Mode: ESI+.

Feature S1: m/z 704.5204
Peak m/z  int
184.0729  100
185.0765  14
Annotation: C38H75NO8P+; most likely C38H74NO8P as [M+H]+. No structure assigned. Class: Glycerophospholipids. Confidence 0.95. Retention 9.0 min. Collision energy 25.
Peak assignments: 184.0729 C5H15NO4P+

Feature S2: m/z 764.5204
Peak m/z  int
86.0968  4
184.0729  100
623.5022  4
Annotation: Best ion formula, uncertain: C43H75NO8P+. Retention 9.1 min. Collision energy 25.
Peak assignments: 184.0729 C5H15NO4P+

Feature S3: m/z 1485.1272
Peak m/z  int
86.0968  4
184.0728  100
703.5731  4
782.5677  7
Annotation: Unknown. Retention 9.1 min. Collision energy 25.

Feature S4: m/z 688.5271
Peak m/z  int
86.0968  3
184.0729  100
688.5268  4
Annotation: Level 3: PC O-30:2 | C38H74NO7P | [M+H]+. Sum composition; the individual chains are not resolved. Retention 9.2 min. Collision energy 25.
Peak assignments: 184.0729 C5H15NO4P+; 688.5268 C38H75NO7P+ (precursor)

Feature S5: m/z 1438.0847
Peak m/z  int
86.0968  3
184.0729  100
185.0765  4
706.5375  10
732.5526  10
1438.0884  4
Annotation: No confident match or formula. Retention 9.4 min. Collision energy 25.

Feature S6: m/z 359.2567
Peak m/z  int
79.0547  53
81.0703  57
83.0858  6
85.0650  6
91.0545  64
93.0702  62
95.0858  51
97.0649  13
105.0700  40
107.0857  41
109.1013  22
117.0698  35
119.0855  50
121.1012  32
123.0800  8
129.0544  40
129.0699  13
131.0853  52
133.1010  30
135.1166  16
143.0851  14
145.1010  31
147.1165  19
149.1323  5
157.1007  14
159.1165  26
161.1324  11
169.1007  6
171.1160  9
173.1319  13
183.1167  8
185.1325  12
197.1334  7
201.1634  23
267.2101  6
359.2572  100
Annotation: Ion formula C23H35O3+; adduct and structure open. Confidence 1.00. Retention 9.6 min. Collision energy 25.
Peak assignments: 79.0547 C6H7+; 81.0703 C6H9+; 83.0858 C6H11+; 85.0650 C5H9O+; 91.0545 C7H7+; 93.0702 C7H9+; 95.0858 C7H11+; 97.0649 C6H9O+; 105.0700 C8H9+; 107.0857 C8H11+; 109.1013 C8H13+; 117.0698 C9H9+; 119.0855 C9H11+; 121.1012 C9H13+; 123.0800 C8H11O+; 129.0544 C6H9O3+; 129.0699 C10H9+; 131.0853 C10H11+; 133.1010 C10H13+; 135.1166 C10H15+; 143.0851 C11H11+; 145.1010 C11H13+; 147.1165 C11H15+; 149.1323 C11H17+; 157.1007 C12H13+; 159.1165 C12H15+; 161.1324 C12H17+; 169.1007 C13H13+; 171.1160 C13H15+; 173.1319 C13H17+; 183.1167 C14H15+; 185.1325 C14H17+; 197.1334 C15H17+; 201.1634 C15H21+; 267.2101 C20H27+ loss of C3H8O3; 359.2572 C23H35O3+ (precursor)

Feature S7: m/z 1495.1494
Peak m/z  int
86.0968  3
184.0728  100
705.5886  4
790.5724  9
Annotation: Unknown. Retention 9.6 min. Collision energy 25.

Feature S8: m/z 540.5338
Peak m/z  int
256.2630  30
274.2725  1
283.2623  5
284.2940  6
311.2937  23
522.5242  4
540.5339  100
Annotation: Ion formula C34H70NO3+; adduct and structure open. Confidence 0.99. Retention 9.7 min. Collision energy 25.
Peak assignments: 256.2630 C16H34NO+; 284.2940 C18H38NO+; 311.2937 C20H39O2+; 522.5242 C34H68NO2+ loss of H2O; 540.5339 C34H70NO3+ (precursor)

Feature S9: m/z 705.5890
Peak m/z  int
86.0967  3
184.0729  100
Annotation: Ion formula C39H82N2O6P+; adduct and structure open. Class: Sphingolipids. Confidence 1.00. Retention 9.7 min. Collision energy 25.
Peak assignments: 184.0729 C5H15NO4P+

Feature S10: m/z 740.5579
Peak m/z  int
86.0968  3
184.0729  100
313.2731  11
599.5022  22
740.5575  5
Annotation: Lipid: PC O-34:4 (C42H78NO7P, [M+H]+). Only the total of carbons and double bonds is known. Retention 9.7 min. Collision energy 25.
Peak assignments: 184.0729 C5H15NO4P+; 313.2731 C19H37O3+; 599.5022 C39H67O4+; 740.5575 C42H79NO7P+ (precursor)

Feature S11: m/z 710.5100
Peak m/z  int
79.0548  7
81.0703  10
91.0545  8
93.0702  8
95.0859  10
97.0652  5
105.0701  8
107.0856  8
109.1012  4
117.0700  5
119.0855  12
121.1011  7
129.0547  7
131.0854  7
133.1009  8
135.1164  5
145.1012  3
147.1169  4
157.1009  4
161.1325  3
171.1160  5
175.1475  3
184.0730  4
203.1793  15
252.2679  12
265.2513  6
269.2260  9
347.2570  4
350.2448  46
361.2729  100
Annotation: Ion formula C40H73NO7P+; adduct and structure open. Class: Glycerophospholipids. Confidence 1.00. Retention 9.7 min. Collision energy 25.
Peak assignments: 79.0548 C6H7+; 81.0703 C6H9+; 91.0545 C7H7+; 93.0702 C7H9+; 95.0859 C7H11+; 97.0652 C6H9O+; 105.0701 C8H9+; 107.0856 C8H11+; 109.1012 C8H13+; 117.0700 C9H9+; 119.0855 C9H11+; 121.1011 C9H13+; 129.0547 C6H9O3+; 131.0854 C10H11+; 133.1009 C10H13+; 135.1164 C10H15+; 171.1160 C13H15+; 203.1793 C15H23+; 252.2679 C17H34N+; 269.2260 C20H29+; 350.2448 C17H37NO4P+; 361.2729 C23H37O3+

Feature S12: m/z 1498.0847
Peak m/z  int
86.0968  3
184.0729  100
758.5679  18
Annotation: No confident match or formula. Retention 9.7 min. Collision energy 25.

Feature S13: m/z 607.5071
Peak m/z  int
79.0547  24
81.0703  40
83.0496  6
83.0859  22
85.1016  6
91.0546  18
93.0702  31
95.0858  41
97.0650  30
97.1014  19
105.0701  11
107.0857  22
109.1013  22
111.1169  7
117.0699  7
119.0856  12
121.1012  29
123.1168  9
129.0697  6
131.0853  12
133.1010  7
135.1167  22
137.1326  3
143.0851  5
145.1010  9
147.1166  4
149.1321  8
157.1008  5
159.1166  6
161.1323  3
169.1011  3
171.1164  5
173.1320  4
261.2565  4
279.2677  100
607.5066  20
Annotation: Best ion formula, uncertain: C41H67O3+. Confidence 0.78. Retention 9.9 min. Collision energy 25.
Peak assignments: 79.0547 C6H7+; 81.0703 C6H9+; 83.0496 C5H7O+; 83.0859 C6H11+; 85.1016 C6H13+; 91.0546 C7H7+; 93.0702 C7H9+; 95.0858 C7H11+; 97.0650 C6H9O+; 97.1014 C7H13+; 105.0701 C8H9+; 107.0857 C8H11+; 109.1013 C8H13+; 111.1169 C8H15+; 117.0699 C9H9+; 119.0856 C9H11+; 121.1012 C9H13+; 123.1168 C9H15+; 129.0697 C10H9+; 131.0853 C10H11+; 133.1010 C10H13+; 135.1167 C10H15+; 143.0851 C11H11+; 145.1010 C11H13+; 147.1166 C11H15+; 149.1321 C11H17+; 157.1008 C12H13+; 159.1166 C12H15+; 171.1164 C13H15+; 279.2677 C19H35O+; 607.5066 C41H67O3+ (precursor)

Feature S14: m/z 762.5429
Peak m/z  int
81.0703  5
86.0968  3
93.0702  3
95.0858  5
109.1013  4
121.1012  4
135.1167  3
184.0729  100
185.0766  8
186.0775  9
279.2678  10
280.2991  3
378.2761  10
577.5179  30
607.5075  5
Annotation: Lipid: PC O-36:7 (C44H76NO7P, [M+H]+). Only the total of carbons and double bonds is known. Retention 9.9 min. Collision energy 25.
Peak assignments: 81.0703 C6H9+; 95.0858 C7H11+; 184.0729 C5H15NO4P+; 279.2678 C19H35O+; 378.2761 C19H41NO4P+; 577.5179 C37H69O4+

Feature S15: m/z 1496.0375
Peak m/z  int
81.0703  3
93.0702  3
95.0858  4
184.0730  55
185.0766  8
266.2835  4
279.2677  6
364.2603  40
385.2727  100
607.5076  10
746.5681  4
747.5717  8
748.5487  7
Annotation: Unassigned. Retention 10.0 min. Collision energy 25.

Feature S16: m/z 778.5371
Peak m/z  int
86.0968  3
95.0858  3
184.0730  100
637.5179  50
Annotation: Ion formula C44H77NO8P+; adduct and structure open. Class: Glycerophospholipids. Confidence 1.00. Retention 10.0 min. Collision energy 25.
Peak assignments: 184.0730 C5H15NO4P+

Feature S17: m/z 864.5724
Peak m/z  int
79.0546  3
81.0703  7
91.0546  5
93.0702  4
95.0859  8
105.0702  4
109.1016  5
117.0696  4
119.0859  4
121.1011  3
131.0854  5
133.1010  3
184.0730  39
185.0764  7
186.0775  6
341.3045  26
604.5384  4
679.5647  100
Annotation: phosphatidylserine; PS 42:6; C48H82NO10P; [M+H]+. Retention 10.0 min. Collision energy 25.
Peak assignments: 81.0703 C6H9+; 91.0546 C7H7+; 95.0859 C7H11+; 109.1016 C8H13+; 131.0854 C10H11+; 341.3045 C21H41O3+

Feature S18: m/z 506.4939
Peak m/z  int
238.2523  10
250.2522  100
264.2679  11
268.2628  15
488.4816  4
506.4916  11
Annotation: C33H64NO2+; most likely C33H65NO3 as [M+H-H2O]+. No structure assigned. Class: Sphingolipids. Confidence 0.98. Retention 10.0 min. Collision energy 25.
Peak assignments: 238.2523 C16H32N+; 250.2522 C17H32N+; 264.2679 C18H34N+; 268.2628 C17H34NO+; 488.4816 C33H62NO+ loss of H2O; 506.4916 C33H64NO2+ (precursor)

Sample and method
Sample origin: Homo sapiens
Acquired on: ABI Sciex 6600 TripleTOF
Run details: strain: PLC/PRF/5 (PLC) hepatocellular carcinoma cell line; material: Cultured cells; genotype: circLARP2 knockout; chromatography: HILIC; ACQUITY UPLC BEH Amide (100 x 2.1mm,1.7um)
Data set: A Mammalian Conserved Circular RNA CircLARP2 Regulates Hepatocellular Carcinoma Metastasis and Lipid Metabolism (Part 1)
